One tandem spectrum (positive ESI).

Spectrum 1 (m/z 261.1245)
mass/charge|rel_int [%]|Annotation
70.0667|19|
84.0813|12|
91.0571|8|
98.0610|20|C5H8NO+
107.0497|100|C7H7O+
108.0533|17|
110.0711|13|
113.0719|15|C5H9N2O+
119.0491|13|C8H7O+
120.0807|18|
129.1045|10|
136.0762|99|C8H10NO+
146.0617|10|
154.0739|46|C7H10N2O2+•
155.0820|27|C7H11N2O2+
188.0719|10|
233.1287|10|C13H17N2O2+ loss of CO
261.1254|7|precursor
Annotation: Tentative: cyclo(tyrosyl-prolyl) (C14H16N2O3, [M+H]+), O=C1C(Cc2ccc(O)cc2)N=C(O)C2CCCN12, or a close isomer. (Organic acids and derivatives / Carboxylic acids and derivatives). Retention 1.6 min.

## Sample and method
Organism: Akkermansia muciniphila
Instrument: impact HD
Time: 48 h
Medium: diluted BHI
Setting: anaerobic
Strain: ATCC BAA-835
Treatment: no compound mix (control)
Extract: methanol-water (4:1)
Material: bacterial culture
Dataset: Human Gut Bacteria Pilot Biotransformation 48h
